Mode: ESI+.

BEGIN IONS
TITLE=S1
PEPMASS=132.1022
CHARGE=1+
132.102 100 precursor
121.968 13
99.130 6
98.997 22
88.014 6
86.097 56 C5H12N+
END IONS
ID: C6H14NO2+; most likely C6H13NO2 as [M+H]+. No structure assigned. Likely class: Carboxylic acids and derivatives. Confidence 0.93. Eluted at 3.5 min.
Ranked candidates for C6H13NO2 [M+H]+: Isoleucine, CCC(C)C(N)C(=O)O 0.30; Leucine, CC(C)CC(N)C(=O)O 0.05; other 0.65

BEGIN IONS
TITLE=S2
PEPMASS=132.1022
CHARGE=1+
132.101 100 precursor
122.013 9
121.967 2
86.097 26 C5H12N+
84.027 9
END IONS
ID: C6H14NO2+; most likely C6H13NO2 as [M+H]+. No structure assigned. Confidence 0.93. Eluted at 3.6 min.
Ranked candidates for C6H13NO2 [M+H]+: Isoleucine, CCC(C)C(N)C(=O)O 0.30; Leucine, CC(C)CC(N)C(=O)O 0.05; 2-(ethylamino)-2-methylpropanoic acid, CCNC(C)(C)C(=O)O 0.03; other 0.62

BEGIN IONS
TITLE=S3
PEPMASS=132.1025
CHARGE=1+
132.101 100 precursor
88.074 4 C4H10NO+
86.098 17 C5H12N+
86.077 8
END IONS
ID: C6H14NO2+; most likely C6H13NO2 as [M+H]+. No structure assigned. Confidence 0.97. Eluted at 3.6 min.
Ranked candidates for C6H13NO2 [M+H]+: Isoleucine, CCC(C)C(N)C(=O)O 0.30; Leucine, CC(C)CC(N)C(=O)O 0.06; N-(1-hydroxyethyl)-N-propan-2-ylformamide, CC(C)N(C=O)C(C)O 0.05; other 0.59

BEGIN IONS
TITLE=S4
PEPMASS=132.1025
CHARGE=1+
132.102 100 precursor
121.965 6
87.093 7
87.073 2
86.096 43 C5H12N+
END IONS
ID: C6H14NO2+; most likely C6H13NO2 as [M+H]+. No structure assigned. Confidence 0.92. Eluted at 3.7 min.
Ranked candidates for C6H13NO2 [M+H]+: Isoleucine, CCC(C)C(N)C(=O)O 0.30; Leucine, CC(C)CC(N)C(=O)O 0.05; other 0.65

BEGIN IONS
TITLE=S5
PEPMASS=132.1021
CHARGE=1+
132.102 100 precursor
113.961 2
86.946 4
86.097 43 C5H12N+
86.082 8
END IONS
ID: C6H14NO2+; most likely C6H13NO2 as [M+H]+. No structure assigned. Likely class: Carboxylic acids and derivatives. Confidence 0.95. Eluted at 3.8 min.
Ranked candidates for C6H13NO2 [M+H]+: Isoleucine, CCC(C)C(N)C(=O)O 0.30; Leucine, CC(C)CC(N)C(=O)O 0.05; other 0.65

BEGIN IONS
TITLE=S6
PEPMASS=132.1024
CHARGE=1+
132.100 100 precursor
121.963 5
87.046 9
86.096 56 C5H12N+
END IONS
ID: C6H14NO2+; most likely C6H13NO2 as [M+H]+. No structure assigned. Confidence 0.94. Eluted at 4.0 min.
Ranked candidates for C6H13NO2 [M+H]+: Isoleucine, CCC(C)C(N)C(=O)O 0.30; Leucine, CC(C)CC(N)C(=O)O 0.04; other 0.66

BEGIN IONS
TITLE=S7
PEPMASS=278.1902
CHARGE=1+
278.189 100 precursor
234.137 6
233.133 21 C18H17+
218.109 5
205.089 3
205.073 3
192.093 5
191.092 6
155.085 4 C12H11+
91.053 6 C7H7+
END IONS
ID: Ion formula C20H24N+; adduct and structure open. Confidence 0.99. Eluted at 4.4 min.

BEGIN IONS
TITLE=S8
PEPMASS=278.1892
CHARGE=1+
278.190 100 precursor
234.132 7
233.132 32 C18H17+
205.112 5
205.090 5
204.093 5
191.087 11 C15H11+
190.058 6
178.080 4
117.071 11 C9H9+
END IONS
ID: Ion formula C20H24N+; adduct and structure open. Confidence 0.99. Eluted at 4.4 min.

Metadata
Acquired on: maXis
Run type: pooled QC
Dataset: Staphylococcus healthy skin isolates
